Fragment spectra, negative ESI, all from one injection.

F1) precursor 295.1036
59.0139 <100>(C2H3O2-) 295.1037 <98>(C11H19O9- precursor) 89.0246 <58>(C3H5O3-) 71.0139 <46>(C3H3O2-) 101.0245 <29>(C4H5O3-) 119.0352 <26>(C4H7O4-) 113.0246 <18>(C5H5O3-) 85.0297 <11>(C4H5O2-)
72.9931 <4> 179.0567 <4> 95.0138 <3> 58.0060 <3> 83.0140 <3> 131.0352 <2> 133.0506 <2> 87.0090 <2>
161.0461 <2> 143.0357 <2> 149.0458 <2> 73.0295 <1> 57.0346 <1>
-> Composition C11H19O9-; not identified further. (p = 1.00). Energy setting: 27.5.

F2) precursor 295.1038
295.1037 <100>(C11H19O9- precursor) 59.0139 <99>(C2H3O2-) 122.0249 <64> 89.0245 <61>(C3H5O3-) 71.0139 <58>(C3H3O2-) 101.0245 <36>(C4H5O3-) 119.0351 <29>(C4H7O4-) 113.0246 <25>(C5H5O3-)
85.0296 <17>(C4H5O2-) 251.0804 <8> 161.0453 <6>(C6H9O5-) 173.0452 <5>(C7H9O5-) 72.9931 <5>(C2HO3-) 95.0140 <4>(C5H3O2-) 58.0060 <4> 133.0508 <4>(C5H9O4-)
83.0140 <4> 93.0346 <4> 73.0295 <3> 75.0087 <3> 87.0087 <3> 179.0562 <3> 210.0261 <3> 131.0350 <2>
168.0148 <2> 57.0344 <2> 152.9365 <2> 55.0187 <2> 60.0173 <2> 78.0348 <2> 99.0088 <2> 183.0175 <2>
143.0353 <2> 120.9968 <2> 149.0459 <2> 111.0451 <1>
-> Composition C11H19O9-; not identified further. (p = 1.00). Energy setting: 27.5.

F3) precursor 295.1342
263.1078 <100>(C18H15O2- loss of CH4O) 264.1153 <76>(C18H16O2-•) 265.1231 <53>(C18H17O2- loss of CH2O) 249.0919 <17>(C17H13O2- loss of C2H6O) 248.0843 <13>(C17H12O2-•) 250.0998 <12>(C17H14O2-•) 295.1344 <8>(C19H19O3- precursor) 235.1127 <6>(C17H15O- loss of C2H4O2)
247.0763 <6>(C17H11O2- loss of C2H8O) 221.0971 <4>(C16H13O- loss of C3H6O2) 266.1271 <4> 236.1199 <3> 59.0139 <2> 220.0898 <2> 262.0997 <2> 222.1044 <2>
251.1058 <2> 235.0766 <1> 261.0923 <1>
-> Likely formula C19H20O3 ([M-H]-, ion C19H19O3-). (p = 1.00). Energy setting: 27.5.
Chance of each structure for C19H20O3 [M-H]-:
  C=CC1=C(C)C(=O)C=C2c3ccc(O)c(C)c3CCC21OC 0.39
  C=Cc1c(COC)c(O)cc2c1CCc1c-2ccc(O)c1C 0.11
  not listed 0.50

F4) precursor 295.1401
59.0139 <100>(C2H3O2-) 121.0297 <10>(C7H5O2-) 207.1062 <7> 137.0251 <4>(C7H5O3-) 159.0853 <3> 71.0138 <3> 93.0349 <3> 235.1206 <3>
189.0962 <3> 101.0248 <2> 167.0360 <2> 85.0297 <2> 60.0173 <1> 113.0249 <1> 133.0147 <1> 135.0458 <1>
89.0246 <1>
-> Composition C12H23O8-; not identified further. (p = 1.00). Energy setting: 27.5.

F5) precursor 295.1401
59.0139 <100>(C2H3O2-) 71.0139 <3> 235.1189 <2> 101.0245 <2> 96.9598 <1> 85.0298 <1> 133.0152 <1> 89.0244 <1>
-> Composition C12H23O8-; not identified further. (p = 1.00). Energy setting: 27.5.

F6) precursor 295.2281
295.2281 <100>(C18H31O3- precursor) 277.2174 <50>(C18H29O2- loss of H2O) 171.1029 <40>(C9H15O3-) 278.2211 <5> 59.0138 <2>(C2H3O2-) 125.0976 <1>(C8H13O-) 127.1130 <1> 172.1063 <1>
57.0344 <1> 183.1028 <1> 141.1288 <1> 229.0865 <1> 151.1134 <1>(C10H15O-) 195.1387 <1>
-> [M-H]- of FA 18:2;O, C18H32O3; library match, given at the level the spectrum supports. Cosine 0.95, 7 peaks. Energy setting: 27.5.

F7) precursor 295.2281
295.2281 <100>(C18H31O3- precursor) 277.2175 <62>(C18H29O2- loss of H2O) 171.1028 <58>(C9H15O3-) 278.2211 <6> 183.1023 <4> 59.0138 <3>(C2H3O2-) 125.0969 <2>(C8H13O-) 127.1136 <2>
172.1057 <2> 57.0343 <2> 108.0113 <1> 155.1454 <1> 196.1394 <1>
-> [M-H]- of FA 18:2;O, C18H32O3; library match, given at the level the spectrum supports. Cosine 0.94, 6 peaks. Energy setting: 27.5.

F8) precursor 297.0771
253.0873 <100>(C16H13O3- loss of CO2) 209.0974 <50>(C15H13O- loss of C2O4) 297.0772 <28>(C17H13O5- precursor) 207.0817 <10>(C15H11O- loss of C2H2O4) 59.0139 <9>(C2H3O2-) 282.0536 <9> 254.0906 <8> 241.0873 <4>(C15H13O3- loss of C2O2)
239.0352 <4> 71.0139 <4> 96.9603 <4> 267.0297 <4> 210.1006 <4> 251.1081 <3> 89.0247 <2> 279.1034 <2>
223.0768 <2> 236.0842 <2> 85.0294 <1> 161.0456 <1> 237.0966 <1> 251.0715 <1> 227.0373 <1> 235.0768 <1>
254.0646 <1> 282.0250 <1> 191.0559 <1> 195.0456 <1>
-> Likely formula C17H14O5 ([M-H]-, ion C17H13O5-). (p = 0.99). Energy setting: 27.5.
Chance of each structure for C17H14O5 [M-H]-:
  9,9-dimethylxanthene-4,5-dicarboxylic acid, CC1(C)c2cccc(C(=O)O)c2Oc2c(C(=O)O)cccc21 0.05
  2-[4-[4-(carboxymethyl)benzoyl]phenyl]acetic acid, O=C(O)Cc1ccc(C(=O)c2ccc(CC(=O)O)cc2)cc1 0.05
  not listed 0.90

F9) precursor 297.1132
161.0610 <100>(C10H9O2-) 135.0454 <100>(C8H7O2-) 297.1133 <57>(C18H17O4- precursor) 133.0661 <26>(C9H9O-) 251.1078 <17>(C17H15O2- loss of CH2O2) 279.1027 <14>(C18H15O3- loss of H2O) 249.0921 <12>(C17H13O2- loss of CH4O2) 282.0899 <11>(C17H14O4-•)
250.0996 <10>(C17H14O2-•) 265.0870 <9>(C17H13O3- loss of CH4O) 107.0504 <9>(C7H7O-) 282.0540 <8> 268.1106 <7> 269.1184 <6>(C17H17O3- loss of CO) 160.0531 <6> 59.0139 <6>(C2H3O2-)
159.0454 <5>(C10H7O2-) 264.0790 <5> 162.0644 <5> 236.0838 <5> 263.0716 <5>(C17H11O3- loss of CH6O) 235.0769 <4>(C16H11O2- loss of C2H6O2) 163.0768 <4> 237.0923 <3>
267.0653 <3> 136.0482 <3> 267.0319 <3> 123.0455 <3> 239.0349 <3> 253.0894 <3> 145.0297 <3> 147.0456 <2>
238.1005 <2> 253.1234 <2> 146.0379 <2> 121.0299 <2>
-> Composition C18H17O4-; not identified further. (p = 1.00). Energy setting: 27.5.

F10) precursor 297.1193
59.0138 <100>(C2H3O2-) 71.0138 <31>(C3H3O2-) 89.0245 <30>(C3H5O3-) 101.0245 <25>(C4H5O3-) 297.1184 <20>(C11H21O9- precursor) 135.0665 <14>(C5H11O4-) 119.0353 <14>(C4H7O4-) 113.0246 <13>(C5H5O3-)
161.0455 <11>(C6H9O5-) 237.0985 <11>(C9H17O7- loss of C2H4O2) 85.0296 <10>(C4H5O2-) 226.0036 <7> 179.0556 <6>(C6H11O6-) 73.0297 <6>(C3H5O2-) 183.9936 <6> 143.0347 <3>
83.0138 <3> 99.0088 <2> 95.0141 <2> 55.0186 <2> 72.9932 <2> 198.9800 <1> 57.0344 <1> 58.0058 <1>
159.0304 <1> 282.0540 <1> 150.8330 <1> 60.0171 <1> 62.9025 <1> 234.8718 <1>
-> Composition C11H21O9-; not identified further. (p = 1.00). Energy setting: 27.5.

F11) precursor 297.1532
297.1531 <100>(C16H25O3S- precursor) 183.0121 <49>(C8H7O3S-) 184.0192 <5> 216.0097 <4> 79.9575 <2> 197.0279 <2> 59.0137 <2> 119.0501 <1>
198.0349 <1> 170.0042 <1> 195.1016 <1> 281.2553 <1>
-> Likely formula C16H26O3S ([M-H]-, ion C16H25O3S-). (p = 0.99). Energy setting: 27.5.
Chance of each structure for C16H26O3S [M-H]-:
  4-decan-3-ylbenzenesulfonic acid, CCCCCCCC(CC)c1ccc(S(=O)(=O)O)cc1 0.19
  4-decan-2-ylbenzenesulfonic acid, CCCCCCCCC(C)c1ccc(S(=O)(=O)O)cc1 0.07
  4-decylbenzenesulfonic acid, CCCCCCCCCCc1ccc(S(=O)(=O)O)cc1 0.05
  4-decan-5-ylbenzenesulfonic acid, CCCCCC(CCCC)c1ccc(S(=O)(=O)O)cc1 0.04
  C10-LAS, CCCCCCC(CCC)c1ccc(S(=O)(=O)O)cc1 0.04
  not listed 0.61

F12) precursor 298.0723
298.0723 <100>(C16H12NO5- precursor) 281.0694 <13>(C16H11NO4-•) 234.0560 <9>(C15H8NO2- loss of CH2O2 + H2O) 268.0747 <9> 267.0567 <6> 240.0795 <5>(C15H12O3-•) 239.0735 <5> 59.0139 <5>(C2H3O2-)
217.0031 <5> 225.0419 <4> 235.0629 <4> 224.0494 <3>(C14H8O3-•) 195.0819 <2>(C14H11O-) 223.0777 <2>(C15H11O2- loss of CHNO3) 206.0614 <2>(C14H8NO- loss of C2H4O4) 280.0622 <2>(C16H10NO4- loss of H2O)
284.0314 <1> 251.0703 <1> 209.0607 <1>(C14H9O2- loss of C2H3NO3) 211.0766 <1>(C14H11O2- loss of C2HNO3) 236.0709 <1> 174.9929 <1> 220.0407 <1> 283.0553 <1>
269.0769 <1> 195.0453 <1>(C13H7O2-) 266.0467 <1>(C15H8NO4- loss of CH4O) 208.0539 <1> 211.0611 <1> 213.0914 <1> 282.0740 <1> 192.0455 <1>
207.0688 <1> 241.0837 <1> 262.0518 <1> 224.0689 <1>
-> Likely formula C16H13NO5 ([M-H]-, ion C16H12NO5-). (p = 0.97). Energy setting: 27.5.

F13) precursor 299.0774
137.0246 <100>(C7H5O3-) 59.0139 <68>(C2H3O2-) 299.0779 <54>(C13H15O8- precursor) 179.0351 <50>(C9H7O4-) 71.0139 <31>(C3H3O2-) 89.0246 <29>(C3H5O3-) 93.0347 <28>(C6H5O-) 239.0562 <22>(C11H11O6- loss of C2H4O2)
101.0245 <19>(C4H5O3-) 113.0246 <15>(C5H5O3-) 217.0030 <11> 119.0351 <11>(C4H7O4-) 136.0169 <10>(C7H4O3-•) 138.0562 <9> 85.0296 <8>(C4H5O2-) 209.0460 <8>(C10H9O5- loss of C3H6O3)
121.0298 <7>(C7H5O2-) 151.0401 <6>(C8H7O3-) 72.9931 <4> 138.0281 <4> 95.0139 <4> 284.0326 <4> 149.0248 <3> 58.0060 <2>
74.9911 <2> 174.9929 <2> 136.0527 <2> 83.0139 <2> 73.0295 <2> 135.0453 <2> 57.0345 <2> 87.0088 <1>
107.0505 <1> 284.0654 <1> 240.0594 <1> 111.0819 <1>
-> Composition C13H15O8-; not identified further. (p = 1.00). Energy setting: 27.5.

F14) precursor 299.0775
137.0246 <100>(C7H5O3-) 93.0347 <89>(C6H5O-) 120.9968 <4> 138.0278 <3> 94.0381 <2> 59.0139 <1> 74.9910 <1> 284.0332 <1>
-> Likely formula C13H16O8 ([M-H]-, ion C13H15O8-). (p = 1.00). Energy setting: 27.5.
Chance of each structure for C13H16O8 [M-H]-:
  Benzoic acid + 1O, O-Hex, O=C(O)c1ccc(OC2OC(CO)C(O)C(O)C2O)cc1 0.15
  not listed 0.85

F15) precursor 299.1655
299.1654 <100>(C19H23O3- precursor) 145.0297 <63>(C9H5O2-) 117.0348 <14>(C8H5O-) 217.0031 <5> 59.0138 <4>(C2H3O2-) 119.0504 <4>(C8H7O-) 121.0297 <4>(C7H5O2-) 271.0254 <3>
284.0336 <3> 146.0330 <3> 163.0399 <1> 133.0296 <1> 174.9926 <1> 123.0456 <1> 162.0324 <1> 138.0560 <1>
-> Composition C19H23O3-; not identified further. Class: Cinnamic acids and derivatives. (p = 1.00). Energy setting: 27.5.

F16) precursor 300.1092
138.0562 <100>(C7H8NO2-) 300.1089 <13>(C13H18NO7- precursor) 123.0328 <6> 180.0669 <6>(C9H10NO3-) 68.0142 <3> 139.0597 <3> 130.0875 <3> 167.0591 <2>
59.0138 <2> 152.0717 <2> 122.0251 <1> 137.0482 <1> 98.9561 <1> 128.0356 <1>
-> Composition C13H18NO7-; not identified further. (p = 1.00). Energy setting: 27.5.

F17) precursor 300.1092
138.0562 <100>(C7H8NO2-) 123.0328 <9> 300.1089 <5>(C13H18NO7- precursor) 139.0595 <4> 59.0139 <2> 180.0669 <2> 120.9967 <2> 74.9911 <1>
71.0139 <1>
-> Composition C13H18NO7-; not identified further. (p = 1.00). Energy setting: 27.5.

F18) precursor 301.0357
301.0355 <100>(C15H9O7- precursor) 273.0407 <47>(C14H9O6- loss of CO) 125.0246 <37> 151.0038 <15> 121.0297 <14>(C7H5O2-) 93.0347 <11> 57.0346 <9> 149.0245 <9>(C8H5O3-)
107.0140 <8> 187.0404 <7>(C11H7O3-) 83.0139 <7>(C4H3O2-) 65.0033 <7>(C4HO-) 255.0303 <7> 163.0402 <6> 227.0346 <6>(C13H7O4- loss of C2H2O3) 215.0352 <6>(C12H7O4- loss of C3H2O3)
159.0454 <6> 178.9990 <6> 211.0393 <5> 183.0454 <5>(C12H7O2-) 135.0454 <4> 145.0296 <4>(C9H5O2-) 274.0446 <4> 137.0249 <4>(C7H5O3-)
229.0501 <4> 63.0241 <4>(C5H3-) 191.0350 <3> 201.0557 <3>(C12H9O3- loss of C3O4) 111.0089 <2> 245.0460 <2> 165.0191 <2> 177.0196 <2>
143.0502 <2> 185.0607 <2> 239.0716 <2> 152.0115 <2>
-> Level 3: related to the [M-H]- ion of Maesopsin, O=C1c2c(O)cc(O)cc2OC1(O)Cc1ccc(O)cc1, with +O -H2 (+13.9793 Da). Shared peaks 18, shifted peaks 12. Formula C15H10O7, [M-H]-. The formula is firmer than the structure. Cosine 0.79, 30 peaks. Energy setting: 27.5.

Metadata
Organism listed for the study: Juncus setchuensis
Mass spectrometer: Q Exactive
Data set: Reference metabolome of Juncus setchuensis, several tissues, redundant spectra removed
